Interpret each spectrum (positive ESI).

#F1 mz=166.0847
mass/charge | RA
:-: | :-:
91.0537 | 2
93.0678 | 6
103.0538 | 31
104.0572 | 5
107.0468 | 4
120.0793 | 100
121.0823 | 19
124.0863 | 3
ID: [M+H]+ of Phenylalanine (C9H11NO2); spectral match. NC(Cc1ccccc1)C(=O)O. Class: Carboxylic acids and derivatives. Eluted at 0.5 min.
Peak assignments: 91.0537 = C7H7+ (loss of C2H5NO2); 103.0538 = C8H7+ (loss of CH5NO2); 120.0793 = C8H10N+ (loss of CH2O2)

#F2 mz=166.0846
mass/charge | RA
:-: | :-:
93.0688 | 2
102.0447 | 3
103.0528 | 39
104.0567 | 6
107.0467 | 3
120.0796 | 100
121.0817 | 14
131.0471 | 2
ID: Level 2: Phenylalanine | C9H11NO2 | [M+H]+ | NC(Cc1ccccc1)C(=O)O. Class: Organic acids and derivatives / Carboxylic acids and derivatives. Eluted at 0.6 min.
Peak assignments: 93.0688 = C7H9+ (loss of C2H3NO2); 103.0528 = C8H7+ (loss of CH5NO2); 120.0796 = C8H10N+ (loss of CH2O2); 131.0471 = C9H7O+ (loss of H2O + NH3)

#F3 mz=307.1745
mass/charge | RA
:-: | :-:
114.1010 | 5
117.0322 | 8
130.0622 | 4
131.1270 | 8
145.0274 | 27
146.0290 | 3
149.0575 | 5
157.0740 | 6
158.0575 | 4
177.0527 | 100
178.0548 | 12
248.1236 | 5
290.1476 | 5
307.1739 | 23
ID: [M+H]+ of C15H22N4O3. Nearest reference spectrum Feruloyl agmatine, COc1cc(C=CC(=O)NCCCCN=C(N)N)ccc1O; the fit is partial, so an isomer is as likely. Class: Phenylpropanoids and polyketides > Cinnamic acids and derivatives. Eluted at 2.0 min.
Peak assignments: 114.1010 = C5H12N3+; 117.0322 = C8H5O+; 145.0274 = C9H5O2+; 177.0527 = C10H9O3+; 290.1476 = C15H20N3O3+ (loss of NH3); 307.1739 = C15H23N4O3+ precursor

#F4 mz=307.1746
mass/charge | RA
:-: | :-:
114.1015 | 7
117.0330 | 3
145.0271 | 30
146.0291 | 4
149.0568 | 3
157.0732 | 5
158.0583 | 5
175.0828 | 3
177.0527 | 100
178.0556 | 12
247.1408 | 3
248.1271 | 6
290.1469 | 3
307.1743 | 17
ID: [M+H]+ of C15H22N4O3. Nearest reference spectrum Feruloyl agmatine, COc1cc(C=CC(=O)NCCCCN=C(N)N)ccc1O; the fit is partial, so an isomer is as likely. (Cinnamic acids and derivatives). Eluted at 2.0 min.
Peak assignments: 114.1015 = C5H12N3+; 117.0330 = C8H5O+; 145.0271 = C9H5O2+; 177.0527 = C10H9O3+; 247.1408 = C14H19N2O2+ (loss of CH4N2O); 248.1271 = C14H18NO3+ (loss of CH5N3); 290.1469 = C15H20N3O3+ (loss of NH3); 307.1743 = C15H23N4O3+ precursor

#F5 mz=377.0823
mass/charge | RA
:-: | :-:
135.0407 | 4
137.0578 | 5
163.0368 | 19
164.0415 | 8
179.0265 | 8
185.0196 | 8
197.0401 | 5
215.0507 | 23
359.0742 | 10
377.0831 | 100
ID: C16H18O9, seen as [M+Na]+. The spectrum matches Chlorogenic Acid, O=C(C=Cc1ccc(O)c(O)c1)OC1CC(O)(C(=O)O)CC(O)C1O (MSI level 2). Alternative with the same formula: Cryptochlorogenic acid (O=C(C=Cc1ccc(O)c(O)c1)OC1C(O)CC(O)(C(=O)O)CC1O). Belongs to Organic oxygen compounds > Organooxygen compounds. Eluted at 2.1 min.
Peak assignments: 163.0368 = C9H7O3+; 185.0196 = C9H6NaO3+; 197.0401 = C7H10NaO5+; 215.0507 = C7H12NaO6+; 377.0831 = C16H18NaO9+ precursor

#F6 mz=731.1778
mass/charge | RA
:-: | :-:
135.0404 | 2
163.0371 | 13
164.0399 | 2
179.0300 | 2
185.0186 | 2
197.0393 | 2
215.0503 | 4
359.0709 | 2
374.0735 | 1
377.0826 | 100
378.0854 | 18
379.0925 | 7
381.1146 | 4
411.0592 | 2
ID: The ion is C32H36NaO18+. Likely class: Organooxygen compounds. Estimated probability 1.00. Eluted at 2.1 min.
Peak assignments: 163.0371 = C9H7O3+; 215.0503 = C7H12NaO6+

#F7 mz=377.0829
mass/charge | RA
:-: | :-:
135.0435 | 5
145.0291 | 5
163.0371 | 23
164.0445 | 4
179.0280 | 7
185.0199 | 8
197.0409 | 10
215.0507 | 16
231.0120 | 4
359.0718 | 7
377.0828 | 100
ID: [M+Na]+ of Chlorogenic Acid (C16H18O9); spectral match. O=C(C=Cc1ccc(O)c(O)c1)OC1CC(O)(C(=O)O)CC(O)C1O. Belongs to Organic oxygen compounds > Organooxygen compounds. Possibly an in-source product of F6. Eluted at 2.1 min.
Peak assignments: 163.0371 = C9H7O3+ caffeoyl acylium; 185.0199 = C9H6NaO3+; 197.0409 = C7H10NaO5+; 215.0507 = C7H12NaO6+; 359.0718 = C16H16NaO8+ (loss of H2O); 377.0828 = C16H18NaO9+ precursor

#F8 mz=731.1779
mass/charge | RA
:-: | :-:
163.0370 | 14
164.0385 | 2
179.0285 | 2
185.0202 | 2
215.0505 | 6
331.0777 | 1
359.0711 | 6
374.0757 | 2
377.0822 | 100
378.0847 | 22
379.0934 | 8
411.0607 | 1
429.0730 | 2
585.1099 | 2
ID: The ion is C32H36NaO18+. Likely class: Organooxygen compounds. Estimated probability 1.00. Eluted at 2.1 min.
Peak assignments: 163.0370 = C9H7O3+; 215.0505 = C7H12NaO6+

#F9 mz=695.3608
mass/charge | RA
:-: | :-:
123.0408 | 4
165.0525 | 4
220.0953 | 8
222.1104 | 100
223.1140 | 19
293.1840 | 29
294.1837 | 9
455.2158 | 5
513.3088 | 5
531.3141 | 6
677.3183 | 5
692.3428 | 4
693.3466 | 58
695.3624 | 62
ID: Likely formula C37H50N4O9 ([M+H]+, ion C37H51N4O9+). Estimated probability 0.93. Eluted at 2.6 min.
Peak assignments: 165.0525 = C9H9O3+; 220.0953 = C12H14NO3+; 222.1104 = C12H16NO3+; 293.1840 = C16H25N2O3+; 294.1837 = C20H24NO+; 513.3088 = C33H41N2O3+; 695.3624 = C37H51N4O9+ precursor
Chance of each structure for C37H50N4O9 [M+H]+: O=C(CCc1ccc(O)c(O)c1)NCCCNCCCCN(CCCNC(=O)CCc1ccc(O)c(O)c1)C(=O)CCc1ccc(O)c(O)c1 (in silico): 0.18; NCCCN(CCCCN(CCCNC(=O)CCc1ccc(O)c(O)c1)C(=O)CCc1ccc(O)c(O)c1)C(=O)CCc1ccc(O)c(O)c1: 0.17; NCCCNCCCCNCCC(C(=O)CCc1ccc(O)c(O)c1)N(C(=O)CCc1ccc(O)c(O)c1)C(=O)CCc1ccc(O)c(O)c1: 0.05; other: 0.60

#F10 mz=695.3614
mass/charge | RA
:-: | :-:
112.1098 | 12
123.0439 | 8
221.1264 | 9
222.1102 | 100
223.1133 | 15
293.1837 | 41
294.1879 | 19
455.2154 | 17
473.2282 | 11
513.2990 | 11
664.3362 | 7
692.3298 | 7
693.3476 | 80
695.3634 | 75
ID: Likely formula C37H50N4O9 ([M+H]+, ion C37H51N4O9+). Estimated probability 0.91. Eluted at 2.6 min.
Peak assignments: 123.0439 = C7H7O2+; 221.1264 = C12H17N2O2+; 222.1102 = C12H16NO3+; 293.1837 = C16H25N2O3+; 473.2282 = C30H33O5+; 695.3634 = C37H51N4O9+ precursor
Chance of each structure for C37H50N4O9 [M+H]+: O=C(CCc1ccc(O)c(O)c1)NCCCNCCCCN(CCCNC(=O)CCc1ccc(O)c(O)c1)C(=O)CCc1ccc(O)c(O)c1 (in silico): 0.18; NCCCN(CCCCN(CCCNC(=O)CCc1ccc(O)c(O)c1)C(=O)CCc1ccc(O)c(O)c1)C(=O)CCc1ccc(O)c(O)c1: 0.17; NCCCNCCCCNCCC(C(=O)CCc1ccc(O)c(O)c1)N(C(=O)CCc1ccc(O)c(O)c1)C(=O)CCc1ccc(O)c(O)c1: 0.05; other: 0.60

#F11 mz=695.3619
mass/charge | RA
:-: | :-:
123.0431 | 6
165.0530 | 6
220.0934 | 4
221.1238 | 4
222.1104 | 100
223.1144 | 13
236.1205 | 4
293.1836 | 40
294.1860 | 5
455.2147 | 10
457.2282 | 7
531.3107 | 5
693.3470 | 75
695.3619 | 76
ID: Likely formula C37H50N4O9 ([M+H]+, ion C37H51N4O9+). Estimated probability 0.93. Eluted at 2.6 min.
Peak assignments: 123.0431 = C7H7O2+; 165.0530 = C9H9O3+; 222.1104 = C12H16NO3+; 293.1836 = C16H25N2O3+; 455.2147 = C25H31N2O6+; 695.3619 = C37H51N4O9+ precursor
Chance of each structure for C37H50N4O9 [M+H]+: O=C(CCc1ccc(O)c(O)c1)NCCCNCCCCN(CCCNC(=O)CCc1ccc(O)c(O)c1)C(=O)CCc1ccc(O)c(O)c1 (in silico): 0.18; NCCCN(CCCCN(CCCNC(=O)CCc1ccc(O)c(O)c1)C(=O)CCc1ccc(O)c(O)c1)C(=O)CCc1ccc(O)c(O)c1: 0.17; NCCCNCCCCNCCC(C(=O)CCc1ccc(O)c(O)c1)N(C(=O)CCc1ccc(O)c(O)c1)C(=O)CCc1ccc(O)c(O)c1: 0.05; other: 0.60

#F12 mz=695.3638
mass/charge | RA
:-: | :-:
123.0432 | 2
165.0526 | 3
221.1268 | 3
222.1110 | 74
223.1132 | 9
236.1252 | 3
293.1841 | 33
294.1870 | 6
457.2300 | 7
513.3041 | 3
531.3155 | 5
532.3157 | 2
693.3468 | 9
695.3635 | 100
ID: Likely formula C37H50N4O9 ([M+H]+, ion C37H51N4O9+). Likely class: Phenols. Estimated probability 0.99. Eluted at 2.7 min.
Peak assignments: 165.0526 = C9H9O3+; 221.1268 = C12H17N2O2+; 222.1110 = C12H16NO3+; 293.1841 = C16H25N2O3+; 457.2300 = C25H33N2O6+; 695.3635 = C37H51N4O9+ precursor
Chance of each structure for C37H50N4O9 [M+H]+: NCCCN(CCCCN(CCCNC(=O)CCc1ccc(O)c(O)c1)C(=O)CCc1ccc(O)c(O)c1)C(=O)CCc1ccc(O)c(O)c1: 0.19; O=C(CCc1ccc(O)c(O)c1)NCCCNCCCCN(CCCNC(=O)CCc1ccc(O)c(O)c1)C(=O)CCc1ccc(O)c(O)c1 (in silico): 0.19; other: 0.62

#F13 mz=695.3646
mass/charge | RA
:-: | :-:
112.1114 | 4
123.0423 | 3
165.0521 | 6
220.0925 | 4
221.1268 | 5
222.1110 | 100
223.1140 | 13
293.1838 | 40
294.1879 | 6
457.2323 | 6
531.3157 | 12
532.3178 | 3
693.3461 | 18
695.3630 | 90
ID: Likely formula C37H50N4O9 ([M+H]+, ion C37H51N4O9+). Likely class: Phenols. Estimated probability 0.98. Eluted at 2.8 min.
Peak assignments: 221.1268 = C12H17N2O2+; 222.1110 = C12H16NO3+; 293.1838 = C16H25N2O3+; 695.3630 = C37H51N4O9+ precursor
Chance of each structure for C37H50N4O9 [M+H]+: NCCCN(CCCCN(CCCNC(=O)CCc1ccc(O)c(O)c1)C(=O)CCc1ccc(O)c(O)c1)C(=O)CCc1ccc(O)c(O)c1: 0.19; O=C(CCc1ccc(O)c(O)c1)NCCCNCCCCN(CCCNC(=O)CCc1ccc(O)c(O)c1)C(=O)CCc1ccc(O)c(O)c1 (in silico): 0.19; other: 0.62

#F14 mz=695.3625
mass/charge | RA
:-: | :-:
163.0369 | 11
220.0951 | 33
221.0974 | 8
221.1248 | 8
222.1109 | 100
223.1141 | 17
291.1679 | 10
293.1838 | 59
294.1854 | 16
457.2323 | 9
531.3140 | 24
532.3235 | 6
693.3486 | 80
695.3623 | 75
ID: Likely formula C37H50N4O9 ([M+H]+, ion C37H51N4O9+). Estimated probability 0.92. Eluted at 2.8 min.
Peak assignments: 163.0369 = C9H7O3+; 220.0951 = C12H14NO3+; 222.1109 = C12H16NO3+; 291.1679 = C16H23N2O3+; 293.1838 = C16H25N2O3+; 531.3140 = C28H43N4O6+; 532.3235 = C30H46NO7+; 695.3623 = C37H51N4O9+ precursor
Chance of each structure for C37H50N4O9 [M+H]+: O=C(CCc1ccc(O)c(O)c1)NCCCNCCCCN(CCCNC(=O)CCc1ccc(O)c(O)c1)C(=O)CCc1ccc(O)c(O)c1 (in silico): 0.18; NCCCN(CCCCN(CCCNC(=O)CCc1ccc(O)c(O)c1)C(=O)CCc1ccc(O)c(O)c1)C(=O)CCc1ccc(O)c(O)c1: 0.17; NCCCNCCCCNCCC(C(=O)CCc1ccc(O)c(O)c1)N(C(=O)CCc1ccc(O)c(O)c1)C(=O)CCc1ccc(O)c(O)c1: 0.05; other: 0.60

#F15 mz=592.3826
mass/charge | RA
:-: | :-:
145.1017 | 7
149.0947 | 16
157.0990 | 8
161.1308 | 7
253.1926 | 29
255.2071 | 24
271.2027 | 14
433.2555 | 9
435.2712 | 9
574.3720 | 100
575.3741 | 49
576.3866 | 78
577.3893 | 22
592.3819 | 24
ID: Ion formula probably C33H54NO8+. Likely class: Steroids and steroid derivatives. Estimated probability 0.75. Eluted at 2.9 min.
Peak assignments: 149.0947 = C10H13O+; 157.0990 = C12H13+; 161.1308 = C12H17+; 253.1926 = C19H25+; 255.2071 = C19H27+; 271.2027 = C19H27O+; 433.2555 = C25H37O6+; 435.2712 = C25H39O6+; 574.3720 = C33H52NO7+ (loss of H2O); 592.3819 = C33H54NO8+ precursor

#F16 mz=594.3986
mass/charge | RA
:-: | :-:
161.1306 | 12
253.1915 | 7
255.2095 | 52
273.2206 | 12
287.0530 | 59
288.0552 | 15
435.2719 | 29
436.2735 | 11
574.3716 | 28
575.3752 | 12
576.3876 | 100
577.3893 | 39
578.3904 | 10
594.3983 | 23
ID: Likely formula C33H55NO8 ([M+H]+, ion C33H56NO8+). Likely class: Steroids and steroid derivatives. Estimated probability 0.90. Eluted at 2.9 min.
Peak assignments: 161.1306 = C12H17+; 253.1915 = C19H25+; 255.2095 = C19H27+; 273.2206 = C19H29O+; 287.0530 = C15H11O6+; 435.2719 = C25H39O6+; 576.3876 = C33H54NO7+ (loss of H2O); 594.3983 = C33H56NO8+ precursor
Chance of each structure for C33H55NO8 [M+H]+: CC1CNC2(OC3CC4C5CCC6CC(OC7OC(CO)C(O)C(O)C7O)CCC6(C)C5CCC4(C)C3C2C)C(O)C1 (in silico): 0.18; other: 0.82

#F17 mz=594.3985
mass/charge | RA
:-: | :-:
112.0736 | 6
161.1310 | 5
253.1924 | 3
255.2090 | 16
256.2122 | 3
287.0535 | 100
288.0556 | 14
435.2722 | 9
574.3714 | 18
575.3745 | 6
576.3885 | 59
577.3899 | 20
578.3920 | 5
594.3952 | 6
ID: Ion formula probably C33H56NO8+. Likely class: Steroids and steroid derivatives. Estimated probability 0.85. Eluted at 2.9 min.
Peak assignments: 161.1310 = C12H17+; 255.2090 = C19H27+; 287.0535 = C15H11O6+; 435.2722 = C25H39O6+; 576.3885 = C33H54NO7+ (loss of H2O); 594.3952 = C33H56NO8+ precursor

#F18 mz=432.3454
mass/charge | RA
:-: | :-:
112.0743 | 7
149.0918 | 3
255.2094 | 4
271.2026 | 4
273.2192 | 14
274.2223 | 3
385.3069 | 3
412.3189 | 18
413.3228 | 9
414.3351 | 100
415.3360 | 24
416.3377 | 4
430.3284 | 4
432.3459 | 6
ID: The ion is C27H46NO3+. Likely class: Steroids and steroid derivatives. Estimated probability 0.97. Eluted at 3.0 min.
Peak assignments: 112.0743 = C6H10NO+; 255.2094 = C19H27+; 271.2026 = C19H27O+; 273.2192 = C19H29O+; 414.3351 = C27H44NO2+ (loss of H2O); 432.3459 = C27H46NO3+ precursor

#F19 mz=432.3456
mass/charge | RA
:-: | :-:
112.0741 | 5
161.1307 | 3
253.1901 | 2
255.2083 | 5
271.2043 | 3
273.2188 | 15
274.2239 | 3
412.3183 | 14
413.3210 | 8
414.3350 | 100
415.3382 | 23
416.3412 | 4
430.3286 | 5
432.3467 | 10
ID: The ion is C27H46NO3+. Likely class: Steroids and steroid derivatives. Estimated probability 0.97. Eluted at 3.0 min.
Peak assignments: 112.0741 = C6H10NO+; 255.2083 = C19H27+; 273.2188 = C19H29O+; 414.3350 = C27H44NO2+ (loss of H2O); 432.3467 = C27H46NO3+ precursor

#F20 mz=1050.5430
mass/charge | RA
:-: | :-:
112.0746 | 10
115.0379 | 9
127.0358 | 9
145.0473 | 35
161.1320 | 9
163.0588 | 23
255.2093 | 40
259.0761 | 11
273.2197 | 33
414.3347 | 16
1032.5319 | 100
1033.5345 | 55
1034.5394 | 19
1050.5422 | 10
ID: Likely formula C50H83NO22 ([M+H]+, ion C50H84NO22+). Likely class: Steroids and steroid derivatives. Estimated probability 0.95. Eluted at 3.1 min.
Peak assignments: 112.0746 = C6H10NO+; 115.0379 = C5H7O3+; 161.1320 = C12H17+; 163.0588 = C6H11O5+; 255.2093 = C19H27+; 273.2197 = C19H29O+; 414.3347 = C27H44NO2+; 1032.5319 = C50H82NO21+ (loss of H2O); 1033.5345 = C50H83NO21+•; 1050.5422 = C50H84NO22+ precursor
Chance of each structure for C50H83NO22 [M+H]+: Lycoperoside H, CC1CNC2C(C)C3C(CC4C5CCC6CC(OC7OC(CO)C(OC8OC(CO)C(O)C(OC9OCC(O)C(O)C9O)C8OC8OC(CO)C(O)C(O)C8O)C(O)C7O)CCC6(C)C5CCC43C)OC2(O)C1: 0.18; CC1CNC2(OC3CC4C5CCC6CC(OC7OC(CO)C(OC8OC(CO)C(O)C(OC9OCC(O)C(O)C9O)C8OC8OC(CO)C(O)C(O)C8O)C(O)C7O)CCC6(C)C5CCC4(C)C3C2C)C(O)C1 (in silico): 0.15; other: 0.67

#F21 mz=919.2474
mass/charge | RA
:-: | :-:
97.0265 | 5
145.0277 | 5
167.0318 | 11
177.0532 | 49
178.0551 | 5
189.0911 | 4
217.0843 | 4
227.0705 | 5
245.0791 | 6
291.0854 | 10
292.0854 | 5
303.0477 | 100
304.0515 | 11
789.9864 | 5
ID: The ion is C42H47O23+. Likely class: Flavonoids. Estimated probability 1.00. Eluted at 3.1 min.
Peak assignments: 145.0277 = C9H5O2+; 167.0318 = C8H7O4+; 177.0532 = C10H9O3+; 245.0791 = C14H13O4+; 291.0854 = C15H15O6+; 303.0477 = C15H11O7+

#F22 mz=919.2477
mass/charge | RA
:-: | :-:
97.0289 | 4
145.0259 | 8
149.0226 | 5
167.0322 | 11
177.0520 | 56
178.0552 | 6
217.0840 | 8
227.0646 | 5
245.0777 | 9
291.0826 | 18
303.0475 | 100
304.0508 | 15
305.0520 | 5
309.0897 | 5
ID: The ion is C42H47O23+. Likely class: Flavonoids. Estimated probability 1.00. Eluted at 3.1 min.
Peak assignments: 149.0226 = C8H5O3+; 167.0322 = C8H7O4+; 217.0840 = C13H13O3+; 245.0777 = C14H13O4+; 291.0826 = C15H15O6+; 303.0475 = C15H11O7+; 309.0897 = C22H13O2+

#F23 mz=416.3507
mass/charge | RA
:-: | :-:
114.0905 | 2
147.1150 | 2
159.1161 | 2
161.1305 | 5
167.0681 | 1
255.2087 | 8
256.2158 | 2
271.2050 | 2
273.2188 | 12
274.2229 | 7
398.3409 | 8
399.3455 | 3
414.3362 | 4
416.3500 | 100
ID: [M+H]+ of C27H45NO2. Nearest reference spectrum Tomatidine, CC12CCC3C(CCC4CC(O)CCC43C)C1CC1OC3(CCC(C)CN3)C(C)C12; the fit is partial, so an isomer is as likely. Belongs to Lipids and lipid-like molecules > Steroids and steroid derivatives. Eluted at 3.2 min.
Peak assignments: 161.1305 = C12H17+; 255.2087 = C19H27+; 256.2158 = C19H28+•; 273.2188 = C19H29O+; 398.3409 = C27H44NO+ (loss of H2O); 416.3500 = C27H46NO2+ precursor

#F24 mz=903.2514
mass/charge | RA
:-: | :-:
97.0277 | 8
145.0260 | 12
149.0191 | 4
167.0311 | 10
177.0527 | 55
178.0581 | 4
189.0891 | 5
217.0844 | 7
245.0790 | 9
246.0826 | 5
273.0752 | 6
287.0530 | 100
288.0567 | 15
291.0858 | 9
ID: The ion is C42H47O22+. Likely class: Flavonoids. Estimated probability 0.97. Eluted at 3.3 min.
Peak assignments: 97.0277 = C5H5O2+; 177.0527 = C10H9O3+; 189.0891 = C12H13O2+; 217.0844 = C13H13O3+; 245.0790 = C14H13O4+; 273.0752 = C15H13O5+; 287.0530 = C15H11O6+; 291.0858 = C15H15O6+

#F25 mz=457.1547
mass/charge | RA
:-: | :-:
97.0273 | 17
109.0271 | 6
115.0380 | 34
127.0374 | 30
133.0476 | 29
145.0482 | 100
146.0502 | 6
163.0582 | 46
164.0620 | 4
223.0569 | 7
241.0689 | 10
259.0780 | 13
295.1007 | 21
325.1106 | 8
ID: The ion is C17H29O14+. Likely class: Organooxygen compounds. Estimated probability 0.97. Eluted at 3.4 min.
Peak assignments: 97.0273 = C5H5O2+; 109.0271 = C6H5O2+; 115.0380 = C5H7O3+; 127.0374 = C6H7O3+; 133.0476 = C5H9O4+; 145.0482 = C6H9O4+; 163.0582 = C6H11O5+; 241.0689 = C11H13O6+; 259.0780 = C11H15O7+; 295.1007 = C11H19O9+; 325.1106 = C12H21O10+

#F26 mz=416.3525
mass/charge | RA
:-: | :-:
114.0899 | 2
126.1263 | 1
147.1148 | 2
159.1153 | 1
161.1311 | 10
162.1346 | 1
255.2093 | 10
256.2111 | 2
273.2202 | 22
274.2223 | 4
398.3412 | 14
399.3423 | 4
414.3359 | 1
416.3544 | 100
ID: Tentative: Tomatidine (C27H45NO2, [M+H]+), CC1CCC2(NC1)OC1CC3C4CCC5CC(O)CCC5(C)C4CCC3(C)C1C2C, or a close isomer. (Steroids and steroid derivatives). Eluted at 3.5 min.
Peak assignments: 114.0899 = C6H12NO+; 126.1263 = C8H16N+; 147.1148 = C11H15+; 159.1153 = C12H15+; 161.1311 = C12H17+; 255.2093 = C19H27+; 273.2202 = C19H29O+; 398.3412 = C27H44NO+ (loss of H2O)

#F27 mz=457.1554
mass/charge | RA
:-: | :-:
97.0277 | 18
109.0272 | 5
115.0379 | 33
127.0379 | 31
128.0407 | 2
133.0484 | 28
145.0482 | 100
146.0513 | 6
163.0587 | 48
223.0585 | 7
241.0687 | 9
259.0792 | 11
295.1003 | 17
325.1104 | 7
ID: The ion is C17H29O14+. Likely class: Organooxygen compounds. Estimated probability 0.97. Eluted at 3.5 min.
Peak assignments: 97.0277 = C5H5O2+; 109.0272 = C6H5O2+; 115.0379 = C5H7O3+; 127.0379 = C6H7O3+; 133.0484 = C5H9O4+; 145.0482 = C6H9O4+; 163.0587 = C6H11O5+; 223.0585 = C11H11O5+; 241.0687 = C11H13O6+; 259.0792 = C11H15O7+; 295.1003 = C11H19O9+; 325.1104 = C12H21O10+

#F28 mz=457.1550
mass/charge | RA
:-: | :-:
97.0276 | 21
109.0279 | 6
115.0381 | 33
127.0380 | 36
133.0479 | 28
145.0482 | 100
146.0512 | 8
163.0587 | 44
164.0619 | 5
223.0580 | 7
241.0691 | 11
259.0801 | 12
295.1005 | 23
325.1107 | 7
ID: The ion is C17H29O14+. Likely class: Organooxygen compounds. Estimated probability 0.97. Eluted at 3.5 min.
Peak assignments: 97.0276 = C5H5O2+; 109.0279 = C6H5O2+; 115.0381 = C5H7O3+; 127.0380 = C6H7O3+; 133.0479 = C5H9O4+; 145.0482 = C6H9O4+; 163.0587 = C6H11O5+; 223.0580 = C11H11O5+; 241.0691 = C11H13O6+; 259.0801 = C11H15O7+; 295.1005 = C11H19O9+; 325.1107 = C12H21O10+

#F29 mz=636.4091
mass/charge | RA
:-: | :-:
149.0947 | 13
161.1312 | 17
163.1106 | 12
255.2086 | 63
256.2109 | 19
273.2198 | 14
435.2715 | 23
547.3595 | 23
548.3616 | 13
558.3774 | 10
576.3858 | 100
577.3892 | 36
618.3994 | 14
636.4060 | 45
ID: Likely formula C35H57NO9 ([M+H]+, ion C35H58NO9+). Likely class: Steroids and steroid derivatives. Estimated probability 0.94. Eluted at 3.5 min.
Peak assignments: 149.0947 = C10H13O+; 161.1312 = C12H17+; 163.1106 = C11H15O+; 255.2086 = C19H27+; 273.2198 = C19H29O+; 435.2715 = C25H39O6+; 547.3595 = C32H51O7+ (loss of C3H7NO2); 558.3774 = C33H52NO6+ (loss of C2H6O3); 576.3858 = C33H54NO7+ (loss of C2H4O2); 618.3994 = C35H56NO8+ (loss of H2O); 636.4060 = C35H58NO9+ precursor
Chance of each structure for C35H57NO9 [M+H]+: CC(=O)OC1CC(C)CNC12OC1CC3C4CCC5CC(OC6OC(CO)C(O)C(O)C6O)CCC5(C)C4CCC3(C)C1C2C (in silico): 0.19; other: 0.81

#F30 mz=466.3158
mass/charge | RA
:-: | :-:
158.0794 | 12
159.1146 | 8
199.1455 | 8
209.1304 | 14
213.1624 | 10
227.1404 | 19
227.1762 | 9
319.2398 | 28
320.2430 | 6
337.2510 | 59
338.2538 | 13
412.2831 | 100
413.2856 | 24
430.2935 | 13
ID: Level 2: glycocholic acid | C26H43NO6 | [M+H]+ | CC(CCC(=O)NCC(=O)O)C1CCC2C3C(O)CC4CC(O)CCC4(C)C3CC(O)C12C. Belongs to Lipids and lipid-like molecules > Steroids and steroid derivatives. Eluted at 4.1 min.
Peak assignments: 158.0794 = C7H12NO3+; 159.1146 = C12H15+; 199.1455 = C15H19+; 209.1304 = C16H17+; 213.1624 = C16H21+; 227.1404 = C16H19O+; 227.1762 = C17H23+; 319.2398 = C24H31+; 337.2510 = C24H33O+; 412.2831 = C26H38NO3+ (loss of 3 H2O); 430.2935 = C26H40NO4+ (loss of 2 H2O)

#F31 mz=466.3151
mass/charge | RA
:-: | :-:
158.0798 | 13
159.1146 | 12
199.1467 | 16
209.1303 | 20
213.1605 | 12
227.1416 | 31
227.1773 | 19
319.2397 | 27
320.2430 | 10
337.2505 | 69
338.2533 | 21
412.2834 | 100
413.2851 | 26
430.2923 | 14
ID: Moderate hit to glycocholic acid, CC(CCC(=O)NCC(=O)O)C1CCC2C3C(O)CC4CC(O)CCC4(C)C3CC(O)C12C; C26H43NO6 as [M+H]+. The formula is firmer than the structure. (Lipids and lipid-like molecules / Steroids and steroid derivatives). Eluted at 4.2 min.
Peak assignments: 158.0798 = C7H12NO3+; 159.1146 = C12H15+; 199.1467 = C15H19+; 209.1303 = C16H17+; 227.1416 = C16H19O+; 227.1773 = C17H23+; 319.2397 = C24H31+; 337.2505 = C24H33O+; 412.2834 = C26H38NO3+ (loss of 3 H2O); 430.2923 = C26H40NO4+ (loss of 2 H2O)

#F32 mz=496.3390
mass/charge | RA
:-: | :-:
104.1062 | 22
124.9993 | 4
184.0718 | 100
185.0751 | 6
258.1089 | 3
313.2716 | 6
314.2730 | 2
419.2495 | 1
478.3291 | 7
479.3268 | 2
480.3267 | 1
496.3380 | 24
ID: Level 3: LPC 16:0 | C24H50NO7P | [M+H]+. Eluted at 5.8 min.
Peak assignments: 104.1062 = C5H14NO+; 184.0718 = C5H15NO4P+; 313.2716 = C19H37O3+; 496.3380 = C24H51NO7P+ precursor

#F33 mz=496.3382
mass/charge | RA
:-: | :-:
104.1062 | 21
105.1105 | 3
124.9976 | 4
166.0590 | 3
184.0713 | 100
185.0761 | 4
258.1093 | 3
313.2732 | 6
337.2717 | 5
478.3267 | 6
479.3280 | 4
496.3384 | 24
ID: Level 3: LPC 16:0 | C24H50NO7P | [M+H]+. Eluted at 5.8 min.
Peak assignments: 104.1062 = C5H14NO+; 184.0713 = C5H15NO4P+; 337.2717 = C21H37O3+; 478.3267 = C24H49NO6P+ (loss of H2O); 496.3384 = C24H51NO7P+ precursor

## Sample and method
Source: Solanum lycopersicum
Acquired on: maXis
Run details: method: maXis QTOF, C18, positive mode; material: stem
Study: 3D Nightshade MaXis
Keywords: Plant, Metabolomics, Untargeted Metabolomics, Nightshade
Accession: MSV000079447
